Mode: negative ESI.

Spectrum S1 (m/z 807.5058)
WEAK (below 5%): 581.2998. MEDIUM (5-25%): 78.9586 [O3P-] / 96.9696 [H2O4P-] / 194.9469 / 223.0011 [C6H8O7P-] / 391.2264 [C19H36O6P-] / 419.2597 [C28H35O3-]. STRONG (above 25% of base peak): 152.9956 [C3H6O5P-] / 225.1859 [C14H25O2-] / 241.0123 [C6H10O8P-] / 253.2170 [C16H29O2-] / 255.2320 / 283.2645 [C18H35O2-] / 807.5051 [precursor].
Best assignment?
Fragments are those of a phosphatidylinositol. Mass fits PI 32:1, C41H77O13P, as [M-H]-. Sum composition; the individual chains are not resolved.

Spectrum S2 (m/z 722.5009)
MEDIUM (5-25%): 662.4789 [C35H69NO8P- (C2H4O2 lost)]. STRONG (above 25% of base peak): 227.2020 [C14H27O2-].
Best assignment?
Head-group and chain ions give phosphatidylcholine: PC 14:0_14:0, C36H72NO8P, [M+HCOO]-.

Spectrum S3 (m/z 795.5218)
MEDIUM (5-25%): 152.9957 [C3H6O5P-] / 259.2442 [C19H31-] / 279.2336 [C18H31O2-] / 305.2496 [C20H33O2-] / 795.5226 [precursor]. STRONG (above 25% of base peak): 281.2489 [C18H33O2-] / 303.2335 [C20H31O2-].
What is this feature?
PG 18:1_20:4, C44H77O10P, [M-H]-; phosphatidylglycerol (or its isomer BMP) by its class-specific fragments.

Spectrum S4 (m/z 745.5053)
MEDIUM (5-25%): 78.9587 [O3P-] / 255.2335 [C16H31O2-] / 279.2337 [C18H31O2-] / 686.5340 / 745.5018 [precursor]. STRONG (above 25% of base peak): 168.0432 [C8H8O4-•] / 253.2175 [C16H29O2-] / 281.2488 [C18H33O2-] / 685.5310.
Which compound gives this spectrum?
Level 3: PG 16:1_18:1 | C40H75O10P | [M-H]-. Chain lengths come from the fragments; sn-positions and double-bond positions are open.

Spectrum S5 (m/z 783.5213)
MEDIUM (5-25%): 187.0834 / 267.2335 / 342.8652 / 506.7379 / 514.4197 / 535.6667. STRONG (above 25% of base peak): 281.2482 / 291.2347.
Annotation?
Unknown.

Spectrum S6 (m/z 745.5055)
WEAK (below 5%): 152.9958 [C3H6O5P-] / 254.2202 / 282.2523. MEDIUM (5-25%): 255.2332 [C16H31O2-] / 279.2333 [C18H31O2-] / 745.5042 [precursor]. STRONG (above 25% of base peak): 253.2175 [C16H29O2-] / 281.2488 [C18H33O2-].
What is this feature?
phosphatidylglycerol (or its isomer BMP); PG 16:1_18:1; C40H75O10P; [M-H]-.

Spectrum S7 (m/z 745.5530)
MEDIUM (5-25%): 78.9588 [O3P-] / 152.9960 [C3H6O5P-] / 255.2331 [C16H31O2-] / 279.2334 [C18H31O2-] / 686.5365. STRONG (above 25% of base peak): 168.0433 [C4H11NO4P-] / 253.2175 [C16H29O2-] / 281.2488 [C18H33O2-] / 685.5313 [C38H74N2O6P- (C2H4O2 lost)].
Which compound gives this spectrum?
Level 3: SM 34:2;O2 | C39H77N2O6P | [M+HCOO]-. Sum composition; the individual chains are not resolved.

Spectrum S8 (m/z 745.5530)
WEAK (below 5%): 686.5385. MEDIUM (5-25%): 255.2342 / 279.2330 [C18H31O2-]. STRONG (above 25% of base peak): 78.9588 [O3P-] / 168.0434 [C4H11NO4P-] / 253.2173 [C16H29O2-] / 281.2487 [C18H33O2-] / 685.5310 [C38H74N2O6P- (C2H4O2 lost)].
Annotation?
[M+HCOO]- of SM 34:2;O2, C39H77N2O6P (rule-based lipid annotation).

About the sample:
Source: Homo sapiens
Instrument: Thermo Q Exactive Orbitrap
This injection: material: LNCaP AI cells; extract: butanol-methanol (1:1); strain: LNCaP AI; method: negative polarity, reversed-phase C18; chromatography: Reversed phase; Acquity CSH C18 (100 x 2.1mm, 1.7um)
Data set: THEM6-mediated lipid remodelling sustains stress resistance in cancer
